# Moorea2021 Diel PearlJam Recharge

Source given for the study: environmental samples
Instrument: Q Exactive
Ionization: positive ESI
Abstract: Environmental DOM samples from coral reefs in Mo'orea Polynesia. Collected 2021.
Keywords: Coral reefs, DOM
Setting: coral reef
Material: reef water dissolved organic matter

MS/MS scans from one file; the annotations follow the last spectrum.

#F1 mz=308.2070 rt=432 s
[291.1859,6]
[273.1703,27] [C14H25O5+ (loss of H2O + NH3)]
[229.1434,9] [C12H21O4+ (loss of C2H9NO2)]
[215.1281,100] [C11H19O4+ (loss of C3H11NO2)]
[199.1331,10] [C11H19O3+]
[197.1173,19] [C11H17O3+]
[125.0964,8] [C8H13O+]
[103.0754,9] [C5H11O2+]
[99.0440,4] [C5H7O2+]
[97.1014,6] [C7H13+]
#F2 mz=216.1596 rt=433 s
[199.1332,5] [C11H19O3+ (loss of NH3)]
[181.1225,7] [C11H17O2+ (loss of H2O + NH3)]
[174.1490,10] [C9H20NO2+ (loss of C2H2O)]
[170.1177,100] [C9H16NO2+ (loss of C2H6O)]
[128.1071,59] [C7H14NO+ (piece *CN(CCCC)C(C)=O)]
[86.0966,82] [C5H12N+]
#F3 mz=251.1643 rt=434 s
[251.1633,48] [C15H23O3+ (precursor)]
[233.1537,100] [C15H21O2+ (loss of H2O)]
[191.1431,41] [C13H19O+ (loss of C2H4O2)]
[189.1275,24] [C13H17O+ (loss of C2H6O2)]
[175.1118,27] [C12H15O+ (loss of C3H8O2)]
[173.1326,38] [C13H17+ (loss of C2H6O3)]
[147.1170,18] [C11H15+]
[145.1014,13] [C11H13+]
[133.1013,36] [C10H13+]
[131.0855,26] [C10H11+]
[109.1013,40] [C8H13+]
[107.0856,22] [C8H11+]
[105.0699,19] [C8H9+]
[99.0441,44] [C5H7O2+]
#F4 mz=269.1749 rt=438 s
[269.1772,38] [C15H25O4+ (precursor)]
[251.1646,88] [C15H23O3+ (loss of H2O)]
[233.1539,100] [C15H21O2+ (loss of 2 H2O)]
[215.1432,37] [C15H19O+ (loss of 3 H2O)]
[197.1326,38] [C15H17+ (loss of H8O4)]
[191.1435,34] [C13H19O+ (loss of C2H6O3)]
[173.1329,47] [C13H17+ (loss of C2H8O4)]
[133.1009,25] [C10H13+]
[123.1167,31] [C9H15+]
[107.0856,59] [C8H11+]
[105.0702,24] [C8H9+]
[101.0598,49] [C5H9O2+]
[99.0441,49] [C5H7O2+]
[95.0856,29] [C7H11+]
#F5 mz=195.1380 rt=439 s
[195.1371,49] [C12H19O2+ (precursor)]
[177.1274,42] [C12H17O+ (loss of H2O)]
[163.0392,85]
[159.1170,32] [C12H15+ (loss of 2 H2O)]
[149.1322,15] [C11H17+ (loss of CH2O2)]
[137.0963,75] [C9H13O+ (loss of C3H6O)]
[135.1169,44] [C10H15+ (loss of C2H4O2)]
[133.1012,21] [C10H13+ (loss of C2H6O2)]
[119.0857,23] [C9H11+ (loss of C3H8O2)]
[107.0857,32] [C8H11+ (loss of C4H8O2)]
[95.0857,15] [C7H11+]
[95.0493,100] [C6H7O+]
[93.0700,19] [C7H9+]
[89.0599,17]

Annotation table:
F1 (308.2070): Ion C14H30NO6+, likely [M+NH4]+ of C14H26O6; structure open. Likely class: Hydroxy acids and derivatives. (p = 1.00).
Possible structures for C14H26O6 [M+NH4]+ (probability): COCCOCCOC(=O)CCCCCCCC(=O)O (in silico), p=13%; none of these, p=87%
F2 (216.1596): Best structure, with high confidence: Ethyl 3-(N-butylacetamido)propionate, CCCCN(CCC(=O)OCC)C(C)=O (C11H21NO3, [M+H]+). Likely class: Carboxylic acids and derivatives.
Possible structures for C11H21NO3 [M+H]+ (probability): Ethyl 3-(N-butylacetamido)propionate, CCCCN(CCC(=O)OCC)C(C)=O, p=96%; none of these, p=4%
F3 (251.1643): Composition C15H23O3+; not identified further.
F4 (269.1749): Composition C15H25O4+; not identified further. (p = 1.00)
F5 (195.1380): Composition C12H19O2+; not identified further.
